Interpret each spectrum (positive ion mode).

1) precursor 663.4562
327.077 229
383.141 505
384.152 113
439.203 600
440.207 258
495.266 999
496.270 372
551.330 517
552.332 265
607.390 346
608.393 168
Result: Tris(2,4-di-tert-butylphenyl)phosphate, C42H63O4P, [M+H]+, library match (level 2). SMILES CC(C)(C)c1ccc(OP(=O)(Oc2ccc(C(C)(C)C)cc2C(C)(C)C)Oc2ccc(C(C)(C)C)cc2C(C)(C)C)c(C(C)(C)C)c1. Eluted at 249 s.
Fragment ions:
607.390 C38H56O4P+ (C4H8 lost)
551.330 C34H48O4P+ (C8H16 lost)
495.266 C30H40O4P+ (C12H24 lost)
439.203 C26H32O4P+
383.141 C22H24O4P+
327.077 C18H16O4P+

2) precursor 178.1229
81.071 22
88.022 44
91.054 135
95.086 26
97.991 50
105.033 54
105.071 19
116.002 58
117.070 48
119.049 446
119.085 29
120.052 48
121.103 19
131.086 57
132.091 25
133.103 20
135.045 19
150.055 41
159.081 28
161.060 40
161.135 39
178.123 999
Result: The ion is C11H16NO+. (p = 0.94). Eluted at 253 s.
Fragment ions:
178.123 C11H16NO+ precursor
131.086 C10H11+ (CH5NO lost)
119.085 C9H11+ (C2H5NO lost)
119.049 C8H7O+ (C3H9N lost)
117.070 C9H9+ (C2H7NO lost)
105.033 C7H5O+ (C4H11N lost)
95.086 C7H11+ (C4H5NO lost)
91.054 C7H7+ (C4H9NO lost)
81.071 C6H9+ (C5H7NO lost)

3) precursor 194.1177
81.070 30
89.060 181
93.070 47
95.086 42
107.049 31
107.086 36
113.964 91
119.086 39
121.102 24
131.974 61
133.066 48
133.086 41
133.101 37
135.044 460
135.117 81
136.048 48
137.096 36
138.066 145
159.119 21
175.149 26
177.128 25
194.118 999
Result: The ion is C11H16NO2+. (p = 0.99). Eluted at 254 s.
Fragment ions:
194.118 C11H16NO2+ precursor
137.096 C9H13O+ (C2H3NO lost)
135.044 C8H7O2+ (C3H9N lost)
133.101 C10H13+ (CH3NO2 lost)
119.086 C9H11+ (C2H5NO2 lost)
107.086 C8H11+ (C3H5NO2 lost)
107.049 C7H7O+ (C4H9NO lost)
95.086 C7H11+ (C4H5NO2 lost)
93.070 C7H9+ (C4H7NO2 lost)
81.070 C6H9+ (C5H7NO2 lost)

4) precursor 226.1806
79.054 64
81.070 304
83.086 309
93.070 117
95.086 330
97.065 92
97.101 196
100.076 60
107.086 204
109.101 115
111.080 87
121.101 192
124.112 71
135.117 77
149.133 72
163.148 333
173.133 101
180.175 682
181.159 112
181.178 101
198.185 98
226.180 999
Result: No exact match. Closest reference: Brassylic acid, O=C(O)CCCCCCCCCCCC(=O)O ([M+H-H2O]+ 227.1642), shifted by -0.9840 (+HN -O). That gives C13H24NO2+. Reads as O replaced by NH (such as acid to amide). The scaffold is a hypothesis. Eluted at 254 s.
Fragment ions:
226.180 C13H24NO2+ precursor
181.159 C12H21O+ (CH3NO lost)
180.175 C12H22N+ (CH2O2 lost)
173.133 C13H17+ (2 H2O + NH3 lost)
163.148 C12H19+ (CH5NO2 lost)
149.133 C11H17+ (C2H7NO2 lost)
124.112 C8H14N+ (C5H10O2 lost)
111.080 C7H11O+ (C6H13NO lost)
109.101 C8H13+ (C5H11NO2 lost)
107.086 C8H11+ (C5H13NO2 lost)
100.076 C5H10NO+ (C8H14O lost)
97.101 C7H13+ (C6H11NO2 lost)
97.065 C6H9O+ (C7H15NO lost)
95.086 C7H11+ (C6H13NO2 lost)
93.070 C7H9+ (C6H15NO2 lost)
83.086 C6H11+ (C7H13NO2 lost)
81.070 C6H9+ (C7H15NO2 lost)
79.054 C6H7+ (C7H17NO2 lost)

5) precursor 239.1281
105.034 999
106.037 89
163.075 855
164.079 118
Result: Ion C13H19O4+, likely [M+H]+ of C13H18O4; structure open. Likely class: Benzene and substituted derivatives. (p = 0.96). Eluted at 254 s.
Fragment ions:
163.075 C10H11O2+ (C3H8O2 lost)
105.034 C7H5O+ (C6H14O3 lost)

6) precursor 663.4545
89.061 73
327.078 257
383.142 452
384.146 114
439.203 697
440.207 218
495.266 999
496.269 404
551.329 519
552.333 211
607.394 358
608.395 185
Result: Neutral formula C42H63O4P ([M+H]+); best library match Tris(2,4-di-tert-butylphenyl)phosphate, SMILES CC(C)(C)c1ccc(OP(=O)(Oc2ccc(C(C)(C)C)cc2C(C)(C)C)Oc2ccc(C(C)(C)C)cc2C(C)(C)C)c(C(C)(C)C)c1. Eluted at 255 s.
Fragment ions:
607.394 C38H56O4P+ (C4H8 lost)
551.329 C34H48O4P+ (C8H16 lost)
495.266 C30H40O4P+ (C12H24 lost)
439.203 C26H32O4P+
383.142 C22H24O4P+
327.078 C18H16O4P+

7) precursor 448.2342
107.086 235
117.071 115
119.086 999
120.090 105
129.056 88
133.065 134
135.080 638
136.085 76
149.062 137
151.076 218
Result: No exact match. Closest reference: Eplerenone, COC(=O)C1C=C2CC(=O)CCC2(C)C23OC2CC2(C)C(CCC24CCC(=O)O4)C13 ([M+NH4]+ 432.2381), shifted by +15.9949 (+O). Ion C24H34NO7+, neutral C24H30O7. Suggests an extra oxygen (hydroxylated or oxidized form). The formula is firmer than the structure. Eluted at 255 s.
Fragment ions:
151.076 C9H11O2+
135.080 C9H11O+
133.065 C9H9O+
119.086 C9H11+
107.086 C8H11+

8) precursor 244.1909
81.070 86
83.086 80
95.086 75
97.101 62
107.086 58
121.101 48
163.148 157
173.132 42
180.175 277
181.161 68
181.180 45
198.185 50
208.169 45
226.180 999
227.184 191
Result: Ion C13H26NO3+, likely [M+H]+ of C13H25NO3; structure open. (p = 0.97). Eluted at 256 s.
Fragment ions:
226.180 C13H24NO2+ (H2O lost)
208.169 C13H22NO+ (2 H2O lost)
198.185 C12H24NO+ (CH2O2 lost)
180.175 C12H22N+ (CH2O2 + H2O lost)
173.132 C13H17+ (H9NO3 lost)
163.148 C12H19+ (CH7NO3 lost)
107.086 C8H11+ (C5H15NO3 lost)
97.101 C7H13+ (C6H13NO3 lost)
95.086 C7H11+ (C6H15NO3 lost)
83.086 C6H11+ (C7H15NO3 lost)
81.070 C6H9+ (C7H17NO3 lost)
Ranked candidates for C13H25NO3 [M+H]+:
13-amino-13-oxotridecanoic acid, NC(=O)CCCCCCCCCCCC(=O)O (in silico): 21%
none of these: 79%

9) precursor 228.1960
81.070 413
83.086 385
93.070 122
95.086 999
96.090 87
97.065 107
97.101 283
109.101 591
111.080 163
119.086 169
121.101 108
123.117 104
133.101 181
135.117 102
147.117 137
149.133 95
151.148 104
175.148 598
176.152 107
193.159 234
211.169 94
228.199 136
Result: The ion is C13H26NO2+. Likely class: Fatty Acyls. (p = 1.00). Eluted at 258 s.
Fragment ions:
211.169 C13H23O2+ (NH3 lost)
193.159 C13H21O+ (H2O + NH3 lost)
175.148 C13H19+ (2 H2O + NH3 lost)
151.148 C11H19+ (C2H7NO2 lost)
149.133 C11H17+ (C2H9NO2 lost)
147.117 C11H15+ (C2H11NO2 lost)
133.101 C10H13+ (C3H13NO2 lost)
119.086 C9H11+ (C4H15NO2 lost)
111.080 C7H11O+ (C6H15NO lost)
109.101 C8H13+ (C5H13NO2 lost)
97.101 C7H13+ (C6H13NO2 lost)
97.065 C6H9O+ (C7H17NO lost)
95.086 C7H11+ (C6H15NO2 lost)
93.070 C7H9+ (C6H17NO2 lost)
83.086 C6H11+ (C7H15NO2 lost)
81.070 C6H9+ (C7H17NO2 lost)

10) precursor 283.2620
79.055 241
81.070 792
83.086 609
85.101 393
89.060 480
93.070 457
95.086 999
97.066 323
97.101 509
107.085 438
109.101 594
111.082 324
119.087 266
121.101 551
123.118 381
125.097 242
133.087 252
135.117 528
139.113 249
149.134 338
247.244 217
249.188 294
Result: The ion is C18H35O2+. (p = 1.00). Eluted at 259 s.
Fragment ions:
109.101 C8H13+ (C10H22O2 lost)
107.085 C8H11+ (C10H24O2 lost)
97.101 C7H13+ (C11H22O2 lost)
97.066 C6H9O+ (C12H26O lost)
95.086 C7H11+ (C11H24O2 lost)
93.070 C7H9+ (C11H26O2 lost)
85.101 C6H13+ (C12H22O2 lost)
83.086 C6H11+
81.070 C6H9+
79.055 C6H7+

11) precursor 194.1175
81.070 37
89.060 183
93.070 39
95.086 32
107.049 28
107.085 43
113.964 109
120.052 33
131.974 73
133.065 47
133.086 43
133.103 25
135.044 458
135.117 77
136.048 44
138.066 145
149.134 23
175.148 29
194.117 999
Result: The ion is C11H16NO2+. (p = 0.99). Eluted at 260 s.
Fragment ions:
194.117 C11H16NO2+ precursor
135.044 C8H7O2+ (C3H9N lost)
133.065 C9H9O+ (C2H7NO lost)
107.085 C8H11+ (C3H5NO2 lost)
107.049 C7H7O+ (C4H9NO lost)
95.086 C7H11+ (C4H5NO2 lost)
93.070 C7H9+ (C4H7NO2 lost)
81.070 C6H9+ (C5H7NO2 lost)

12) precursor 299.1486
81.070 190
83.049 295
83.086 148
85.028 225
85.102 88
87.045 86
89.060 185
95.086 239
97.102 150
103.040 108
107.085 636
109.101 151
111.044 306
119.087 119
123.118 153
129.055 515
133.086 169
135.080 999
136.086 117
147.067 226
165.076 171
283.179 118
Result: Ion C15H23O6+, likely [M+H]+ of C15H22O6; structure open. (p = 0.93). Eluted at 260 s.
Fragment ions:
165.076 C6H13O5+ (C9H10O lost)
135.080 C9H11O+ (C6H12O5 lost)
133.086 C6H13O3+ (C9H10O3 lost)
129.055 C6H9O3+ (C9H14O3 lost)
111.044 C6H7O2+ (C9H16O4 lost)
109.101 C8H13+ (C7H10O6 lost)
107.085 C8H11+ (C7H12O6 lost)
97.102 C7H13+
95.086 C7H11+
89.060 C4H9O2+
87.045 C4H7O2+
85.102 C6H13+
85.028 C4H5O2+
83.086 C6H11+
83.049 C5H7O+
81.070 C6H9+
Ranked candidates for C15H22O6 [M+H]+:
Cc1ccc(C2OCC(O)C(C(O)C(O)CO)O2)cc1C: 8%
Cc1ccc(C2OC(CO)C(O)C(C(O)CO)O2)cc1C: 8%
Cc1ccc(C2OCC(O)C(C(O)C(O)CO)O2)c(C)c1: 6%
none of these: 78%

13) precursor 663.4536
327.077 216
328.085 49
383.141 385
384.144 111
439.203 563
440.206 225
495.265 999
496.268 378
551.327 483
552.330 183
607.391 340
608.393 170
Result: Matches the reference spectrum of Tris(2,4-di-tert-butylphenyl)phosphate. Formula C42H63O4P, ion [M+H]+, structure CC(C)(C)c1ccc(OP(=O)(Oc2ccc(C(C)(C)C)cc2C(C)(C)C)Oc2ccc(C(C)(C)C)cc2C(C)(C)C)c(C(C)(C)C)c1. Eluted at 261 s.
Fragment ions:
607.391 C38H56O4P+ (C4H8 lost)
551.327 C34H48O4P+ (C8H16 lost)
495.265 C30H40O4P+ (C12H24 lost)
439.203 C26H32O4P+
383.141 C22H24O4P+
327.077 C18H16O4P+

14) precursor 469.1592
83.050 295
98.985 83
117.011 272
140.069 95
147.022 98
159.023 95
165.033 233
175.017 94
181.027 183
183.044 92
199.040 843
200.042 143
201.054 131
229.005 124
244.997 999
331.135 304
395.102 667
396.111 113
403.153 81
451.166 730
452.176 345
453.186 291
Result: No annotation. Eluted at 263 s.

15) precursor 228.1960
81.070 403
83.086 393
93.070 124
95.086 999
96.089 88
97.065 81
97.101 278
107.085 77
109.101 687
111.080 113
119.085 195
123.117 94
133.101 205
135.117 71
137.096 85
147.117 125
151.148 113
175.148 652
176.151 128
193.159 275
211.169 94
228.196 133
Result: The ion is C13H26NO2+. (p = 1.00). Eluted at 264 s.
Fragment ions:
228.196 C13H26NO2+ precursor
211.169 C13H23O2+ (NH3 lost)
193.159 C13H21O+ (H2O + NH3 lost)
175.148 C13H19+ (2 H2O + NH3 lost)
151.148 C11H19+ (C2H7NO2 lost)
147.117 C11H15+ (C2H11NO2 lost)
133.101 C10H13+ (C3H13NO2 lost)
119.085 C9H11+ (C4H15NO2 lost)
111.080 C7H11O+ (C6H15NO lost)
109.101 C8H13+ (C5H13NO2 lost)
107.085 C8H11+ (C5H15NO2 lost)
97.101 C7H13+ (C6H13NO2 lost)
97.065 C6H9O+ (C7H17NO lost)
95.086 C7H11+ (C6H15NO2 lost)
93.070 C7H9+ (C6H17NO2 lost)
83.086 C6H11+ (C7H15NO2 lost)
81.070 C6H9+ (C7H17NO2 lost)

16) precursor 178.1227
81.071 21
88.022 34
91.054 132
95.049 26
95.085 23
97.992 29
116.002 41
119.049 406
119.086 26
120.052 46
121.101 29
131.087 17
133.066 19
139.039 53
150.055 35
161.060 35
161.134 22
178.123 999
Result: The ion is C11H16NO+. (p = 0.99). Eluted at 265 s.
Fragment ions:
178.123 C11H16NO+ precursor
119.086 C9H11+ (C2H5NO lost)
119.049 C8H7O+ (C3H9N lost)
95.085 C7H11+ (C4H5NO lost)
95.049 C6H7O+ (C5H9N lost)
91.054 C7H7+ (C4H9NO lost)
81.071 C6H9+ (C5H7NO lost)

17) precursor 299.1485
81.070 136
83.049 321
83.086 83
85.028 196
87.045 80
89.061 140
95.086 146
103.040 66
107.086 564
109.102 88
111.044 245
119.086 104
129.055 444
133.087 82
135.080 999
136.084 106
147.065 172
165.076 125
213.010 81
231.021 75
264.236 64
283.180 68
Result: Ion C15H23O6+, likely [M+H]+ of C15H22O6; structure open. (p = 0.94). Eluted at 266 s.
Fragment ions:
165.076 C6H13O5+ (C9H10O lost)
147.065 C6H11O4+ (C9H12O2 lost)
135.080 C9H11O+ (C6H12O5 lost)
129.055 C6H9O3+ (C9H14O3 lost)
119.086 C9H11+ (C6H12O6 lost)
111.044 C6H7O2+ (C9H16O4 lost)
107.086 C8H11+ (C7H12O6 lost)
95.086 C7H11+
89.061 C4H9O2+
87.045 C4H7O2+
85.028 C4H5O2+
83.086 C6H11+
83.049 C5H7O+
81.070 C6H9+
Ranked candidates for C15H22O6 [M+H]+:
Cc1ccc(C2OCC(O)C(C(O)C(O)CO)O2)cc1C: 8%
Cc1ccc(C2OC(CO)C(O)C(C(O)CO)O2)cc1C: 8%
Cc1ccc(C2OCC(O)C(C(O)C(O)CO)O2)c(C)c1: 6%
none of these: 78%

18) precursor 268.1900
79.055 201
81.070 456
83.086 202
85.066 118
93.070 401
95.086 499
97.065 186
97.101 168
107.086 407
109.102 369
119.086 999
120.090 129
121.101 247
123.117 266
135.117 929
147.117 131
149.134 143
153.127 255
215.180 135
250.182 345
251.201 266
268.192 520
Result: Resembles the [M+H]+ spectrum of FA 15:1 amide of glycine (m/z 298.2377); the precursor differs by -C2H6. So [M+H]+ of C15H25NO3. The scaffold is a hypothesis. Eluted at 266 s.
Fragment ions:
268.192 C15H26NO3+ precursor
153.127 C10H17O+ (C5H9NO2 lost)
119.086 C9H11+ (C6H15NO3 lost)
107.086 C8H11+ (C7H15NO3 lost)
97.101 C7H13+ (C8H13NO3 lost)
97.065 C6H9O+ (C9H17NO2 lost)
95.086 C7H11+ (C8H15NO3 lost)
93.070 C7H9+ (C8H17NO3 lost)
85.066 C5H9O+ (C10H17NO2 lost)
83.086 C6H11+ (C9H15NO3 lost)
81.070 C6H9+ (C9H17NO3 lost)
79.055 C6H7+ (C9H19NO3 lost)

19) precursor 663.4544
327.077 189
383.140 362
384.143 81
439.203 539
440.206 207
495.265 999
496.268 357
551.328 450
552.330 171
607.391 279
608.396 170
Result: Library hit: Tris(2,4-di-tert-butylphenyl)phosphate; C42H63O4P; [M+H]+; CC(C)(C)c1ccc(OP(=O)(Oc2ccc(C(C)(C)C)cc2C(C)(C)C)Oc2ccc(C(C)(C)C)cc2C(C)(C)C)c(C(C)(C)C)c1. Eluted at 267 s.
Fragment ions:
608.396 C38H57O4P+•
607.391 C38H56O4P+ (C4H8 lost)
551.328 C34H48O4P+ (C8H16 lost)
495.265 C30H40O4P+ (C12H24 lost)
439.203 C26H32O4P+
383.140 C22H24O4P+
327.077 C18H16O4P+

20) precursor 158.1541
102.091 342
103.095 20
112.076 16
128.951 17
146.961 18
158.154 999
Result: Ion C9H20NO+, likely [M+H]+ of C9H19NO; structure open. (p = 0.95). Eluted at 267 s.
Fragment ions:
158.154 C9H20NO+ precursor
102.091 C5H12NO+ (C4H8 lost)

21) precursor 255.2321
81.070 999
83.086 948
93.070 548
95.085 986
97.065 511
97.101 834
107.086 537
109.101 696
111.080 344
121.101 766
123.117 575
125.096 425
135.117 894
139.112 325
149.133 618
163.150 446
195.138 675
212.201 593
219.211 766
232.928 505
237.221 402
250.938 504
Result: The ion is C16H31O2+. (p = 1.00). Eluted at 268 s.
Fragment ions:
237.221 C16H29O+ (H2O lost)
219.211 C16H27+ (2 H2O lost)
139.112 C9H15O+ (C7H16O lost)
125.096 C8H13O+ (C8H18O lost)
111.080 C7H11O+ (C9H20O lost)
109.101 C8H13+ (C8H18O2 lost)
107.086 C8H11+ (C8H20O2 lost)
97.101 C7H13+ (C9H18O2 lost)
97.065 C6H9O+ (C10H22O lost)
95.085 C7H11+ (C9H20O2 lost)
93.070 C7H9+ (C9H22O2 lost)
83.086 C6H11+ (C10H20O2 lost)
81.070 C6H9+ (C10H22O2 lost)

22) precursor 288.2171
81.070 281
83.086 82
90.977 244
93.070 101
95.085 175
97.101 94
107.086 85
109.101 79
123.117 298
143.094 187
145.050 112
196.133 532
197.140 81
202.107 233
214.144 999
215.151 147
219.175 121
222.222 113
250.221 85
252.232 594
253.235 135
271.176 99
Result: The ion is C15H30NO4+. (p = 0.99). Eluted at 268 s.
Fragment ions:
214.144 C11H20NO3+ (C4H10O lost)
202.107 C9H16NO4+ (C6H14 lost)
145.050 C6H9O4+ (C9H21N lost)
109.101 C8H13+ (C7H17NO4 lost)
107.086 C8H11+ (C7H19NO4 lost)
97.101 C7H13+ (C8H17NO4 lost)
95.085 C7H11+ (C8H19NO4 lost)
93.070 C7H9+ (C8H21NO4 lost)
83.086 C6H11+
81.070 C6H9+

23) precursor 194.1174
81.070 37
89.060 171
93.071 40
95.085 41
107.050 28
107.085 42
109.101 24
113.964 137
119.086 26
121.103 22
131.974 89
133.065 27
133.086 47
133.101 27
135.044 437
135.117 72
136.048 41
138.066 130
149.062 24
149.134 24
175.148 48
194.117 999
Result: The ion is C11H16NO2+. (p = 0.99). Eluted at 268 s.
Fragment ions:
194.117 C11H16NO2+ precursor
135.044 C8H7O2+ (C3H9N lost)
133.101 C10H13+ (CH3NO2 lost)
133.065 C9H9O+ (C2H7NO lost)
119.086 C9H11+ (C2H5NO2 lost)
109.101 C8H13+ (C3H3NO2 lost)
107.085 C8H11+ (C3H5NO2 lost)
95.085 C7H11+ (C4H5NO2 lost)
93.071 C7H9+ (C4H7NO2 lost)
81.070 C6H9+ (C5H7NO2 lost)

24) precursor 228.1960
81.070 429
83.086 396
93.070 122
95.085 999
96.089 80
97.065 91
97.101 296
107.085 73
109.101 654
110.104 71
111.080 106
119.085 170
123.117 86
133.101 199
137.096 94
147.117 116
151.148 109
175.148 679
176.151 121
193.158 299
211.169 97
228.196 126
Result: The ion is C13H26NO2+. (p = 1.00). Eluted at 270 s.
Fragment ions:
228.196 C13H26NO2+ precursor
211.169 C13H23O2+ (NH3 lost)
193.158 C13H21O+ (H2O + NH3 lost)
175.148 C13H19+ (2 H2O + NH3 lost)
151.148 C11H19+ (C2H7NO2 lost)
147.117 C11H15+ (C2H11NO2 lost)
133.101 C10H13+ (C3H13NO2 lost)
119.085 C9H11+ (C4H15NO2 lost)
111.080 C7H11O+ (C6H15NO lost)
109.101 C8H13+ (C5H13NO2 lost)
107.085 C8H11+ (C5H15NO2 lost)
97.101 C7H13+ (C6H13NO2 lost)
97.065 C6H9O+ (C7H17NO lost)
95.085 C7H11+ (C6H15NO2 lost)
93.070 C7H9+ (C6H17NO2 lost)
83.086 C6H11+ (C7H15NO2 lost)
81.070 C6H9+ (C7H17NO2 lost)

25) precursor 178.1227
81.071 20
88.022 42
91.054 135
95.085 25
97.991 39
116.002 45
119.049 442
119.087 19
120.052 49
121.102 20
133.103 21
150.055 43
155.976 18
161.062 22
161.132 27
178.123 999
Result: The ion is C11H16NO+. (p = 1.00). Eluted at 271 s.
Fragment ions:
178.123 C11H16NO+ precursor
119.049 C8H7O+ (C3H9N lost)
95.085 C7H11+ (C4H5NO lost)
91.054 C7H7+ (C4H9NO lost)
81.071 C6H9+ (C5H7NO lost)

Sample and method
The study covers: Homo sapiens, Propionibacterium acnes
Acquired on: Q Exactive
Preparation in this study: Hair follicle extracts analysed by LC-MS/MS on a Q Exactive (untargeted); targeted detection on a triple quadrupole.
Data set: hair follicles propimycin detection
Keywords: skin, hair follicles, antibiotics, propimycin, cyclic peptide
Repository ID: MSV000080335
